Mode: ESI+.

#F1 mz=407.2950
mz = 81.0702 | relInt = 2366 | ion = C6H9+ / mz = 93.0699 | relInt = 2383 | ion = C7H9+ / mz = 95.0856 | relInt = 3987 | ion = C7H11+ / mz = 105.0699 | relInt = 2228 | ion = C8H9+ / mz = 107.0856 | relInt = 5444 | ion = C8H11+ / mz = 109.1013 | relInt = 3633 | ion = C8H13+ / mz = 119.0855 | relInt = 5234 | ion = C9H11+ / mz = 121.1012 | relInt = 5146 / mz = 123.1167 | relInt = 2322 | ion = C9H15+ / mz = 133.1013 | relInt = 4175 / mz = 135.1168 | relInt = 2585 / mz = 145.1013 | relInt = 3638 / mz = 147.1170 | relInt = 2637 / mz = 159.1167 | relInt = 2798 / mz = 171.1169 | relInt = 2961 / mz = 173.1325 | relInt = 7520 / mz = 187.1482 | relInt = 3428 | ion = C14H19+ / mz = 199.1480 | relInt = 3992 | ion = C15H19+ / mz = 213.1638 | relInt = 10000 | ion = C16H21+ / mz = 214.1716 | relInt = 6021 | ion = C16H22+• / mz = 215.1795 | relInt = 5630 | ion = C16H23+ / mz = 267.2106 | relInt = 3569 | ion = C20H27+
What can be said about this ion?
Tentative composition C28H39O2+. RT 249 s.

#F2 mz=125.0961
mz = 55.0184 | relInt = 1312 | ion = C3H3O+ / mz = 55.0548 | relInt = 7070 | ion = C4H7+ / mz = 57.0340 | relInt = 247 / mz = 67.0546 | relInt = 1161 | ion = C5H7+ / mz = 69.0338 | relInt = 1059 | ion = C4H5O+ / mz = 69.0702 | relInt = 1808 | ion = C5H9+ / mz = 79.0545 | relInt = 2271 | ion = C6H7+ / mz = 81.0701 | relInt = 3235 | ion = C6H9+ / mz = 83.0493 | relInt = 1170 | ion = C5H7O+ / mz = 83.0857 | relInt = 701 | ion = C6H11+ / mz = 91.0543 | relInt = 686 | ion = C7H7+ / mz = 95.0856 | relInt = 268 / mz = 97.0648 | relInt = 396 | ion = C6H9O+ / mz = 97.1012 | relInt = 2773 | ion = C7H13+ / mz = 105.0699 | relInt = 423 / mz = 107.0856 | relInt = 2566 | ion = C8H11+ / mz = 109.0649 | relInt = 233 / mz = 125.0962 | relInt = 10000 | ion = C8H13O+ (precursor)
Annotation?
Composition C8H13O+; not identified further. RT 250 s.

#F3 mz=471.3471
mz = 93.0700 | relInt = 4225 | ion = C7H9+ / mz = 95.0856 | relInt = 6286 | ion = C7H11+ / mz = 105.0699 | relInt = 5152 | ion = C8H9+ / mz = 107.0856 | relInt = 9399 | ion = C8H11+ / mz = 109.1013 | relInt = 3761 | ion = C8H13+ / mz = 119.0856 | relInt = 7703 | ion = C9H11+ / mz = 121.1012 | relInt = 5942 / mz = 131.0855 | relInt = 4337 / mz = 133.1012 | relInt = 5667 / mz = 145.1012 | relInt = 7279 / mz = 147.1170 | relInt = 5446 / mz = 157.1014 | relInt = 4460 / mz = 159.1169 | relInt = 6275 / mz = 161.1327 | relInt = 4518 / mz = 171.1168 | relInt = 4337 / mz = 173.1326 | relInt = 10000 / mz = 175.1482 | relInt = 5431 | ion = C13H19+ / mz = 185.1327 | relInt = 3728 | ion = C14H17+ / mz = 187.1482 | relInt = 5174 | ion = C14H19+ / mz = 201.1636 | relInt = 3804 | ion = C15H21+ / mz = 213.1639 | relInt = 7239 | ion = C16H21+ / mz = 407.3327 | relInt = 5467
What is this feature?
Composition C30H47O4+; not identified further. RT 251 s.

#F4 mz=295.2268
mz = 67.0546 | relInt = 4707 | ion = C5H7+ / mz = 69.0703 | relInt = 4263 | ion = C5H9+ / mz = 79.0545 | relInt = 2864 | ion = C6H7+ / mz = 81.0701 | relInt = 7432 | ion = C6H9+ / mz = 91.0543 | relInt = 1669 | ion = C7H7+ / mz = 93.0699 | relInt = 6050 | ion = C7H9+ / mz = 95.0856 | relInt = 6523 | ion = C7H11+ / mz = 97.1013 | relInt = 1671 | ion = C7H13+ / mz = 105.0699 | relInt = 1660 | ion = C8H9+ / mz = 107.0856 | relInt = 4717 | ion = C8H11+ / mz = 109.1012 | relInt = 3225 | ion = C8H13+ / mz = 119.0856 | relInt = 1908 | ion = C9H11+ / mz = 121.1012 | relInt = 10000 / mz = 125.0961 | relInt = 2737 | ion = C8H13O+ / mz = 133.1012 | relInt = 2113 / mz = 135.1168 | relInt = 6421 / mz = 139.1118 | relInt = 1775 | ion = C9H15O+ / mz = 147.1168 | relInt = 2417 / mz = 149.1326 | relInt = 2084 | ion = C11H17+ / mz = 259.2057 | relInt = 3638 | ion = C18H27O+ / mz = 277.2164 | relInt = 8740 | ion = C18H29O2+ / mz = 295.2273 | relInt = 4248 | ion = C18H31O3+ (precursor)
Best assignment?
Composition C18H31O3+; not identified further. RT 252 s.

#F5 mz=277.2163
mz = 67.0546 | relInt = 2520 | ion = C5H7+ / mz = 69.0702 | relInt = 900 | ion = C5H9+ / mz = 79.0545 | relInt = 1981 | ion = C6H7+ / mz = 81.0701 | relInt = 3777 | ion = C6H9+ / mz = 83.0857 | relInt = 807 | ion = C6H11+ / mz = 93.0700 | relInt = 4495 | ion = C7H9+ / mz = 95.0856 | relInt = 3181 | ion = C7H11+ / mz = 105.0700 | relInt = 914 | ion = C8H9+ / mz = 107.0856 | relInt = 3003 | ion = C8H11+ / mz = 109.1013 | relInt = 1426 | ion = C8H13+ / mz = 119.0856 | relInt = 1013 | ion = C9H11+ / mz = 121.1012 | relInt = 8379 / mz = 131.0856 | relInt = 681 / mz = 133.1012 | relInt = 1304 / mz = 135.1168 | relInt = 7393 / mz = 145.1012 | relInt = 761 / mz = 147.1169 | relInt = 879 / mz = 149.1326 | relInt = 2263 | ion = C11H17+ / mz = 159.1168 | relInt = 1146 / mz = 195.1377 | relInt = 713 | ion = C12H19O2+ / mz = 259.2060 | relInt = 1609 | ion = C18H27O+ / mz = 277.2164 | relInt = 10000 | ion = C18H29O2+ (precursor)
Identity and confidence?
Composition C18H29O2+; not identified further. RT 253 s.

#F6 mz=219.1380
mz = 81.0337 | relInt = 1526 | ion = C5H5O+ / mz = 81.0701 | relInt = 1142 | ion = C6H9+ / mz = 93.0699 | relInt = 1180 | ion = C7H9+ / mz = 95.0855 | relInt = 1143 | ion = C7H11+ / mz = 105.0699 | relInt = 2463 | ion = C8H9+ / mz = 107.0856 | relInt = 1519 | ion = C8H11+ / mz = 119.0857 | relInt = 1738 | ion = C9H11+ / mz = 121.1010 | relInt = 897 / mz = 131.0855 | relInt = 2351 / mz = 133.1012 | relInt = 1121 / mz = 135.1165 | relInt = 947 / mz = 143.0855 | relInt = 1056 | ion = C11H11+ / mz = 145.1012 | relInt = 3145 / mz = 147.1169 | relInt = 1115 / mz = 157.1014 | relInt = 1227 / mz = 159.1169 | relInt = 3333 / mz = 173.1326 | relInt = 3569 / mz = 183.1169 | relInt = 1121 | ion = C14H15+ / mz = 189.1274 | relInt = 860 | ion = C13H17O+ / mz = 201.1274 | relInt = 4565 | ion = C14H17O+ / mz = 201.1637 | relInt = 1234 / mz = 219.1379 | relInt = 10000 | ion = C14H19O2+ (precursor)
What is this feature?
Composition C14H19O2+; not identified further. RT 254 s.

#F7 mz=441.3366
mz = 81.0701 | relInt = 1183 | ion = C6H9+ / mz = 93.0700 | relInt = 1622 | ion = C7H9+ / mz = 95.0856 | relInt = 2233 | ion = C7H11+ / mz = 105.0699 | relInt = 1616 | ion = C8H9+ / mz = 107.0856 | relInt = 2415 | ion = C8H11+ / mz = 109.1012 | relInt = 1246 | ion = C8H13+ / mz = 119.0856 | relInt = 2240 | ion = C9H11+ / mz = 121.1012 | relInt = 1659 / mz = 133.1013 | relInt = 1881 / mz = 145.1013 | relInt = 1848 / mz = 147.1170 | relInt = 1306 / mz = 149.1324 | relInt = 1141 | ion = C11H17+ / mz = 159.1171 | relInt = 1493 / mz = 173.1326 | relInt = 1594 / mz = 175.1485 | relInt = 1171 | ion = C13H19+ / mz = 187.1483 | relInt = 1169 | ion = C14H19+ / mz = 201.1639 | relInt = 1409 | ion = C15H21+ / mz = 203.1796 | relInt = 1528 | ion = C15H23+ / mz = 213.1637 | relInt = 1199 | ion = C16H21+ / mz = 215.1797 | relInt = 10000 | ion = C16H23+ / mz = 255.2109 | relInt = 1257 | ion = C19H27+ / mz = 441.3345 | relInt = 1921 | ion = C29H45O3+ (precursor)
What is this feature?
Composition C29H45O3+; not identified further. RT 255 s.

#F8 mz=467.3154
mz = 93.0700 | relInt = 3604 | ion = C7H9+ / mz = 95.0856 | relInt = 5537 | ion = C7H11+ / mz = 105.0700 | relInt = 4014 | ion = C8H9+ / mz = 107.0856 | relInt = 10000 | ion = C8H11+ / mz = 109.1013 | relInt = 3755 | ion = C8H13+ / mz = 119.0856 | relInt = 7578 | ion = C9H11+ / mz = 121.1012 | relInt = 4602 / mz = 131.0855 | relInt = 3762 / mz = 133.1011 | relInt = 4631 / mz = 145.1012 | relInt = 7266 / mz = 147.1169 | relInt = 4753 / mz = 157.1012 | relInt = 3960 / mz = 159.1170 | relInt = 5923 / mz = 161.1326 | relInt = 4868 / mz = 173.1326 | relInt = 4646 / mz = 175.1482 | relInt = 4167 | ion = C13H19+ / mz = 185.1327 | relInt = 3821 | ion = C14H17+ / mz = 187.1482 | relInt = 5737 | ion = C14H19+ / mz = 199.1481 | relInt = 5068 | ion = C15H19+ / mz = 201.1637 | relInt = 5049 | ion = C15H21+ / mz = 421.3122 | relInt = 7241 / mz = 467.3204 | relInt = 8384 | ion = C30H43O4+ (precursor)
Annotation?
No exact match. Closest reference: enoxolone, CC1(C(=O)O)CCC2(C)CCC3(C)C(=CC(=O)C4C5(C)CCC(O)C(C)(C)C5CCC43C)C2C1 ([M+H-H2O]+ 453.3363), shifted by +13.9793 (+O -H2). Ion formula C30H43O4+. Likely change: CH2 oxidized to a carbonyl. Treat the relationship as a lead only. RT 257 s.

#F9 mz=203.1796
mz = 69.0702 | relInt = 1047 | ion = C5H9+ / mz = 81.0701 | relInt = 2045 | ion = C6H9+ / mz = 91.0544 | relInt = 980 | ion = C7H7+ / mz = 93.0699 | relInt = 1355 | ion = C7H9+ / mz = 95.0856 | relInt = 3801 | ion = C7H11+ / mz = 105.0699 | relInt = 4390 | ion = C8H9+ / mz = 107.0856 | relInt = 2776 | ion = C8H11+ / mz = 109.1012 | relInt = 3271 | ion = C8H13+ / mz = 119.0855 | relInt = 4988 | ion = C9H11+ / mz = 121.1012 | relInt = 1399 / mz = 131.0855 | relInt = 792 / mz = 133.1012 | relInt = 6763 / mz = 143.0856 | relInt = 1826 / mz = 145.1010 | relInt = 1232 / mz = 147.1168 | relInt = 6187 / mz = 157.1012 | relInt = 1375 / mz = 159.1168 | relInt = 1011 / mz = 161.0961 | relInt = 842 / mz = 161.1326 | relInt = 3181 / mz = 175.1482 | relInt = 1895 | ion = C13H19+ / mz = 185.1325 | relInt = 4604 / mz = 203.1795 | relInt = 10000 | ion = C15H23+ (precursor)
Identity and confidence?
Composition C15H23+; not identified further. RT 260 s.

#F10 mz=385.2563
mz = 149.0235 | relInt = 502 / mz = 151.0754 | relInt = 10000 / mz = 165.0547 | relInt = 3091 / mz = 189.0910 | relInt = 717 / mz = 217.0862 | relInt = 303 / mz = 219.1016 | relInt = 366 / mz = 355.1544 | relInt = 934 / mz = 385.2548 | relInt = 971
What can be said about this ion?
Unknown. RT 261 s.

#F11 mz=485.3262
mz = 93.0699 | relInt = 3816 | ion = C7H9+ / mz = 95.0856 | relInt = 5142 | ion = C7H11+ / mz = 105.0699 | relInt = 4490 | ion = C8H9+ / mz = 107.0854 | relInt = 5703 | ion = C8H11+ / mz = 119.0855 | relInt = 9585 | ion = C9H11+ / mz = 121.1012 | relInt = 5728 / mz = 131.0855 | relInt = 4221 / mz = 133.1011 | relInt = 4927 / mz = 145.1012 | relInt = 5430 / mz = 147.1168 | relInt = 4514 / mz = 159.1169 | relInt = 5151 / mz = 161.1326 | relInt = 5137 / mz = 173.1325 | relInt = 5547 / mz = 175.1483 | relInt = 4783 | ion = C13H19+ / mz = 185.1326 | relInt = 6060 / mz = 187.1480 | relInt = 9419 | ion = C14H19+ / mz = 199.1480 | relInt = 7983 | ion = C15H19+ / mz = 201.1636 | relInt = 5522 | ion = C15H21+ / mz = 203.1431 | relInt = 7632 | ion = C14H19O+ / mz = 213.1638 | relInt = 4443 | ion = C16H21+ / mz = 217.1588 | relInt = 4226 | ion = C15H21O+ / mz = 485.3267 | relInt = 10000 | ion = C30H45O5+ (precursor)
Which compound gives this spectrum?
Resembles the [M+H-H2O]+ spectrum of Asiatic Acid (CC1CCC2(C(=O)O)CCC3(C)C(=CCC4C5(C)CC(O)C(O)C(C)(CO)C5CCC43C)C2C1C, m/z 471.3469); the precursor differs by +O -H2. That gives C30H45O5+. Suggests CH2 oxidized to a carbonyl. Treat the relationship as a lead only. RT 262 s.

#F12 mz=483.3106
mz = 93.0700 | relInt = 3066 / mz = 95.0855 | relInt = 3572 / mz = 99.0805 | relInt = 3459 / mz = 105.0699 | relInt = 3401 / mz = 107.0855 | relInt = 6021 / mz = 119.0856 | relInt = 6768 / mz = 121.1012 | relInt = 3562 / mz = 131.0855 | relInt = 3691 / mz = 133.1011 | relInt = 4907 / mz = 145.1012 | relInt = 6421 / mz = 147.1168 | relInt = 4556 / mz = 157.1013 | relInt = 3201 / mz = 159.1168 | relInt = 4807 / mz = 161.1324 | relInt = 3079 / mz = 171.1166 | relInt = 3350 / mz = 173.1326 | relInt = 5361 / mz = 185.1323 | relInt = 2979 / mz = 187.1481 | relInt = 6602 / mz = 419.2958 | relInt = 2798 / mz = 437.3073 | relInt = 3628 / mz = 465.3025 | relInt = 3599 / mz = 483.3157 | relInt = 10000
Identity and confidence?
Unknown. RT 262 s.

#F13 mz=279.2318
mz = 67.0546 | relInt = 4934 | ion = C5H7+ / mz = 69.0702 | relInt = 2338 | ion = C5H9+ / mz = 79.0545 | relInt = 1399 | ion = C6H7+ / mz = 81.0701 | relInt = 8677 | ion = C6H9+ / mz = 83.0856 | relInt = 1504 | ion = C6H11+ / mz = 91.0543 | relInt = 1830 | ion = C7H7+ / mz = 93.0700 | relInt = 2462 | ion = C7H9+ / mz = 95.0856 | relInt = 8813 | ion = C7H11+ / mz = 105.0699 | relInt = 1979 | ion = C8H9+ / mz = 107.0856 | relInt = 2446 | ion = C8H11+ / mz = 109.1013 | relInt = 5059 | ion = C8H13+ / mz = 119.0856 | relInt = 1249 | ion = C9H11+ / mz = 121.1012 | relInt = 2910 / mz = 123.1168 | relInt = 2588 | ion = C9H15+ / mz = 135.1168 | relInt = 2380 / mz = 137.1324 | relInt = 1360 | ion = C10H17+ / mz = 147.1168 | relInt = 1544 / mz = 161.1324 | relInt = 1432 / mz = 234.1360 | relInt = 1561 / mz = 243.2111 | relInt = 1514 | ion = C18H27+ / mz = 261.2213 | relInt = 3513 | ion = C18H29O+ / mz = 279.2318 | relInt = 10000 | ion = C18H31O2+ (precursor)
Annotation?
Composition C18H31O2+; not identified further. Likely class: Fatty Acyls. RT 264 s.

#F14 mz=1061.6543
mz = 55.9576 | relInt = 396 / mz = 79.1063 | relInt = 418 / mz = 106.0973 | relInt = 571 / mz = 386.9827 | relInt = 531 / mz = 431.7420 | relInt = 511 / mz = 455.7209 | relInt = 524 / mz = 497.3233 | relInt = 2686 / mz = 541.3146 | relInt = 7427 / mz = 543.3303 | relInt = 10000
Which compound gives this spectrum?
Unassigned. RT 264 s.

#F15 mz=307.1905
mz = 57.0704 | relInt = 1626 | ion = C4H9+ / mz = 81.0701 | relInt = 991 | ion = C6H9+ / mz = 83.0856 | relInt = 644 | ion = C6H11+ / mz = 85.0649 | relInt = 1559 | ion = C5H9O+ / mz = 93.0699 | relInt = 865 | ion = C7H9+ / mz = 95.0491 | relInt = 820 | ion = C6H7O+ / mz = 95.0856 | relInt = 859 | ion = C7H11+ / mz = 97.0284 | relInt = 620 | ion = C5H5O2+ / mz = 107.0492 | relInt = 1528 | ion = C7H7O+ / mz = 107.0857 | relInt = 596 | ion = C8H11+ / mz = 109.1012 | relInt = 640 | ion = C8H13+ / mz = 137.0962 | relInt = 611 | ion = C9H13O+ / mz = 161.0599 | relInt = 853 | ion = C10H9O2+ / mz = 177.0911 | relInt = 8281 | ion = C11H13O2+ / mz = 187.1115 | relInt = 986 | ion = C13H15O+ / mz = 205.1224 | relInt = 10000 | ion = C13H17O2+ / mz = 229.0860 | relInt = 1429 / mz = 243.1749 | relInt = 671 | ion = C17H23O+ / mz = 271.1694 | relInt = 657 | ion = C18H23O2+ / mz = 275.0915 | relInt = 3396 / mz = 289.1801 | relInt = 1830 | ion = C18H25O3+ / mz = 307.1899 | relInt = 2020 | ion = C18H27O4+ (precursor)
Which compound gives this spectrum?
Composition C18H27O4+; not identified further. RT 272 s.

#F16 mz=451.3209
mz = 81.0701 | relInt = 4531 / mz = 93.0700 | relInt = 4316 / mz = 95.0856 | relInt = 7349 / mz = 105.0699 | relInt = 5254 / mz = 107.0856 | relInt = 9688 | ion = C8H11+ / mz = 109.1012 | relInt = 4502 / mz = 119.0856 | relInt = 9692 | ion = C9H11+ / mz = 121.1012 | relInt = 6797 / mz = 133.1013 | relInt = 7236 / mz = 145.1012 | relInt = 7993 / mz = 147.1169 | relInt = 5562 / mz = 159.1169 | relInt = 5884 / mz = 171.1168 | relInt = 4421 / mz = 173.1325 | relInt = 7651 / mz = 175.1481 | relInt = 7993 | ion = C13H19+ / mz = 187.1481 | relInt = 10000 | ion = C14H19+ / mz = 199.1481 | relInt = 5244 | ion = C15H19+ / mz = 201.1638 | relInt = 6045 | ion = C15H21+ / mz = 213.1638 | relInt = 4214 | ion = C16H21+ / mz = 241.1951 | relInt = 5981 | ion = C18H25+ / mz = 405.3167 | relInt = 8706 | ion = C29H41O+ / mz = 451.3252 | relInt = 5552 | ion = C30H43O3+ (precursor)
Annotation?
Formula C30H42O3, ion [M+H]+. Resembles Dysolenticin B (CC(C)=CC1C=C(C2CCC3(C)C4=CCC5C(C)(C)C(=O)CCC5(C)C4CCC23C)C(=O)O1) but not peak for peak; possibly an isomer. RT 274 s.

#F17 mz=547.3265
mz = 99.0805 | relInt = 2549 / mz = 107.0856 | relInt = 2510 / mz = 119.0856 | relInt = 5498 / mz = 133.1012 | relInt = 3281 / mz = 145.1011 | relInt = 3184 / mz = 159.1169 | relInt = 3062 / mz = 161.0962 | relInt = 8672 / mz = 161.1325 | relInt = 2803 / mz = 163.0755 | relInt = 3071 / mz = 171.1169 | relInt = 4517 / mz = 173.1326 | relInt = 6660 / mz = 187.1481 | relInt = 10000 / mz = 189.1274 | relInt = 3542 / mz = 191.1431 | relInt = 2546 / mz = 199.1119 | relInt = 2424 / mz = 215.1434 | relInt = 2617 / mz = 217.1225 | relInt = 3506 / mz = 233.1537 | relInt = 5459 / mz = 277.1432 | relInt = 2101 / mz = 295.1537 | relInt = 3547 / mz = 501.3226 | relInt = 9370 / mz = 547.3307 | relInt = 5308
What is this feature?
Unassigned. RT 275 s.

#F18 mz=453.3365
mz = 81.0701 | relInt = 3696 | ion = C6H9+ / mz = 95.0856 | relInt = 6523 | ion = C7H11+ / mz = 105.0700 | relInt = 3652 | ion = C8H9+ / mz = 107.0856 | relInt = 8115 | ion = C8H11+ / mz = 109.1013 | relInt = 5698 | ion = C8H13+ / mz = 119.0856 | relInt = 6890 | ion = C9H11+ / mz = 121.1012 | relInt = 7422 / mz = 133.1012 | relInt = 8838 / mz = 135.1168 | relInt = 5352 / mz = 145.1013 | relInt = 4395 / mz = 147.1169 | relInt = 4185 / mz = 159.1170 | relInt = 4604 / mz = 173.1325 | relInt = 6030 / mz = 175.1482 | relInt = 7397 | ion = C13H19+ / mz = 187.1482 | relInt = 4778 | ion = C14H19+ / mz = 189.1639 | relInt = 3970 | ion = C14H21+ / mz = 199.1482 | relInt = 3455 | ion = C15H19+ / mz = 201.1638 | relInt = 4719 | ion = C15H21+ / mz = 213.1638 | relInt = 6201 | ion = C16H21+ / mz = 215.1796 | relInt = 6499 | ion = C16H23+ / mz = 259.1695 | relInt = 10000 | ion = C17H23O2+ / mz = 453.3385 | relInt = 6553 | ion = C30H45O3+ (precursor)
Best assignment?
Composition C30H45O3+; not identified further. RT 276 s.

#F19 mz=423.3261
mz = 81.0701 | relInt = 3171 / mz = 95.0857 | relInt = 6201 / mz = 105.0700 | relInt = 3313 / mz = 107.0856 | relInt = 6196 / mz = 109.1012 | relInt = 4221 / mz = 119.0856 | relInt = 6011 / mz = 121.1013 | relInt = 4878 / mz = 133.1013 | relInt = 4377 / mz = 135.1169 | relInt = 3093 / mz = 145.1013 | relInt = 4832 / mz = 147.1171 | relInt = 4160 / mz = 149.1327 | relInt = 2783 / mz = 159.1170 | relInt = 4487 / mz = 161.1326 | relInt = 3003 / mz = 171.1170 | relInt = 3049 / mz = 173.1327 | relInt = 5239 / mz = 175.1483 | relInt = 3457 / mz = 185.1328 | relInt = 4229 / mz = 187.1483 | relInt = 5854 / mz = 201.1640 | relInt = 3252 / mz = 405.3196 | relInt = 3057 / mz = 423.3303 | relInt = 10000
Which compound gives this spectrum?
No confident match or formula. RT 280 s.

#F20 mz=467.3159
mz = 81.0701 | relInt = 5430 | ion = C6H9+ / mz = 93.0700 | relInt = 5485 | ion = C7H9+ / mz = 95.0856 | relInt = 7287 | ion = C7H11+ / mz = 105.0700 | relInt = 5214 | ion = C8H9+ / mz = 107.0856 | relInt = 10000 | ion = C8H11+ / mz = 109.1012 | relInt = 5019 | ion = C8H13+ / mz = 119.0855 | relInt = 9794 | ion = C9H11+ / mz = 121.1012 | relInt = 6816 / mz = 131.0855 | relInt = 4962 / mz = 133.1011 | relInt = 6741 / mz = 135.1168 | relInt = 4429 / mz = 145.1013 | relInt = 9020 / mz = 147.1169 | relInt = 5360 / mz = 157.1015 | relInt = 5038 / mz = 159.1169 | relInt = 6838 / mz = 171.1168 | relInt = 5820 / mz = 173.1327 | relInt = 7130 / mz = 175.1483 | relInt = 6909 | ion = C13H19+ / mz = 187.1481 | relInt = 6632 | ion = C14H19+ / mz = 199.1482 | relInt = 5265 | ion = C15H19+ / mz = 201.1639 | relInt = 5929 | ion = C15H21+ / mz = 421.3117 | relInt = 5896 | ion = C29H41O2+
What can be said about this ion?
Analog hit: enoxolone | CC1(C(=O)O)CCC2(C)CCC3(C)C(=CC(=O)C4C5(C)CCC(O)C(C)(C)C5CCC43C)C2C1 | [M+H-H2O]+ | delta +13.9793 | +O -H2. Ion formula C30H43O4+. Probably CH2 oxidized to a carbonyl; the site is not known. The link is tentative. RT 281 s.

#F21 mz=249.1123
mz = 81.0700 | relInt = 183 | ion = C6H9+ / mz = 93.0699 | relInt = 161 | ion = C7H9+ / mz = 95.0856 | relInt = 172 | ion = C7H11+ / mz = 105.0700 | relInt = 201 | ion = C8H9+ / mz = 107.0856 | relInt = 176 | ion = C8H11+ / mz = 119.0855 | relInt = 247 | ion = C9H11+ / mz = 121.1012 | relInt = 196 / mz = 131.0856 | relInt = 169 / mz = 133.1011 | relInt = 143 / mz = 135.0805 | relInt = 236 | ion = C9H11O+ / mz = 143.0856 | relInt = 145 | ion = C11H11+ / mz = 145.1011 | relInt = 173 / mz = 147.1169 | relInt = 117 / mz = 163.0754 | relInt = 279 | ion = C10H11O2+ / mz = 175.1483 | relInt = 322 / mz = 177.0545 | relInt = 140 | ion = C10H9O3+ / mz = 185.1325 | relInt = 1295 / mz = 191.0703 | relInt = 2394 | ion = C11H11O3+ / mz = 203.1432 | relInt = 881 / mz = 231.1020 | relInt = 238 | ion = C14H15O3+ / mz = 231.1377 | relInt = 139 / mz = 249.1123 | relInt = 10000 | ion = C14H17O4+ (precursor)
Identity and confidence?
Composition C14H17O4+; not identified further. RT 281 s.

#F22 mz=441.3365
mz = 81.0701 | relInt = 4124 | ion = C6H9+ / mz = 93.0699 | relInt = 5570 | ion = C7H9+ / mz = 95.0856 | relInt = 8086 | ion = C7H11+ / mz = 105.0700 | relInt = 4221 | ion = C8H9+ / mz = 107.0856 | relInt = 10000 | ion = C8H11+ / mz = 109.1012 | relInt = 5601 | ion = C8H13+ / mz = 119.0855 | relInt = 7150 | ion = C9H11+ / mz = 121.1012 | relInt = 6951 / mz = 133.1012 | relInt = 6083 / mz = 135.1168 | relInt = 4310 / mz = 145.1012 | relInt = 5361 / mz = 147.1168 | relInt = 9111 / mz = 159.1171 | relInt = 5146 / mz = 161.1328 | relInt = 4477 / mz = 173.1326 | relInt = 6538 / mz = 185.1325 | relInt = 4119 | ion = C14H17+ / mz = 187.1481 | relInt = 6972 | ion = C14H19+ / mz = 199.1478 | relInt = 4456 | ion = C15H19+ / mz = 201.1637 | relInt = 4310 | ion = C15H21+ / mz = 369.2790 | relInt = 4723 / mz = 423.3327 | relInt = 3648 / mz = 441.3365 | relInt = 7594 | ion = C29H45O3+ (precursor)
Annotation?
Level 3: related to the [M+H-H2O]+ ion of 24-oxocholesterol (LMST01010133), CC(C)C(=O)CCC(C)C1CCC2C3CC=C4CC(O)CCC4(C)C3CCC12C, with +C2H2O2 (+58.0055 Da). That gives C29H45O3+. The scaffold is a hypothesis. RT 282 s.

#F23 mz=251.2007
mz = 55.0548 | relInt = 1108 | ion = C4H7+ / mz = 67.0546 | relInt = 4609 | ion = C5H7+ / mz = 69.0702 | relInt = 1593 | ion = C5H9+ / mz = 79.0544 | relInt = 1322 | ion = C6H7+ / mz = 81.0701 | relInt = 7075 | ion = C6H9+ / mz = 83.0857 | relInt = 1526 | ion = C6H11+ / mz = 93.0699 | relInt = 2278 | ion = C7H9+ / mz = 95.0855 | relInt = 10000 | ion = C7H11+ / mz = 97.1012 | relInt = 810 | ion = C7H13+ / mz = 107.0855 | relInt = 1665 | ion = C8H11+ / mz = 109.1012 | relInt = 6226 | ion = C8H13+ / mz = 119.0855 | relInt = 831 | ion = C9H11+ / mz = 121.1011 | relInt = 2433 / mz = 123.1168 | relInt = 2052 | ion = C9H15+ / mz = 133.1012 | relInt = 1469 / mz = 135.1167 | relInt = 1343 / mz = 145.1012 | relInt = 891 / mz = 149.1325 | relInt = 840 | ion = C11H17+ / mz = 159.1168 | relInt = 829 / mz = 215.1797 | relInt = 1459 | ion = C16H23+ / mz = 233.1901 | relInt = 2505 | ion = C16H25O+ / mz = 251.2006 | relInt = 6943 | ion = C16H27O2+ (precursor)
Identity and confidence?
Composition C16H27O2+; not identified further. RT 282 s.

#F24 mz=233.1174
mz = 93.0700 | relInt = 468 | ion = C7H9+ / mz = 95.0856 | relInt = 433 | ion = C7H11+ / mz = 107.0855 | relInt = 605 | ion = C8H11+ / mz = 121.1012 | relInt = 577 / mz = 158.0724 | relInt = 413 / mz = 159.0805 | relInt = 443 | ion = C11H11O+ / mz = 172.0883 | relInt = 2085 | ion = C12H12O+• / mz = 173.0598 | relInt = 738 | ion = C11H9O2+ / mz = 173.0964 | relInt = 437 | ion = C12H13O+ / mz = 174.0678 | relInt = 456 / mz = 174.1040 | relInt = 1429 | ion = C12H14O+• / mz = 184.0883 | relInt = 1537 | ion = C13H12O+• / mz = 188.0832 | relInt = 6870 | ion = C12H12O2+• / mz = 189.0908 | relInt = 853 | ion = C12H13O2+ / mz = 190.0989 | relInt = 426 / mz = 200.0832 | relInt = 1406 | ion = C13H12O2+• / mz = 202.0986 | relInt = 454 / mz = 203.1066 | relInt = 7124 | ion = C13H15O2+ / mz = 205.1224 | relInt = 2279 | ion = C13H17O2+ / mz = 215.1069 | relInt = 3352 | ion = C14H15O2+ / mz = 215.1792 | relInt = 557 / mz = 233.1174 | relInt = 10000 | ion = C14H17O3+ (precursor)
Which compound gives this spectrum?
Composition C14H17O3+; not identified further. RT 283 s.

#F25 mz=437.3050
mz = 81.0701 | relInt = 3179 | ion = C6H9+ / mz = 95.0856 | relInt = 5688 | ion = C7H11+ / mz = 105.0699 | relInt = 3845 | ion = C8H9+ / mz = 107.0856 | relInt = 5483 | ion = C8H11+ / mz = 109.1013 | relInt = 3076 | ion = C8H13+ / mz = 119.0856 | relInt = 7007 | ion = C9H11+ / mz = 121.1012 | relInt = 3994 / mz = 131.0857 | relInt = 3035 / mz = 133.1013 | relInt = 4302 / mz = 145.1012 | relInt = 5259 / mz = 147.1169 | relInt = 3721 / mz = 157.1012 | relInt = 3472 / mz = 159.1169 | relInt = 4949 / mz = 161.1326 | relInt = 3308 / mz = 171.1169 | relInt = 4260 / mz = 173.1326 | relInt = 5483 / mz = 175.1483 | relInt = 3352 | ion = C13H19+ / mz = 185.1324 | relInt = 4285 | ion = C14H17+ / mz = 187.1482 | relInt = 4722 | ion = C14H19+ / mz = 201.1635 | relInt = 3062 | ion = C15H21+ / mz = 419.2946 | relInt = 3596 | ion = C29H39O2+ / mz = 437.3033 | relInt = 10000 | ion = C29H41O3+ (precursor)
Annotation?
Level 3: related to the [M+H-H2O]+ ion of enoxolone, CC1(C(=O)O)CCC2(C)CCC3(C)C(=CC(=O)C4C5(C)CCC(O)C(C)(C)C5CCC43C)C2C1, with -CH4 (-16.0313 Da). That gives C29H41O3+. The link is tentative. RT 284 s.

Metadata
Source given for the study: environmental samples
Acquired on: Q Exactive
Method: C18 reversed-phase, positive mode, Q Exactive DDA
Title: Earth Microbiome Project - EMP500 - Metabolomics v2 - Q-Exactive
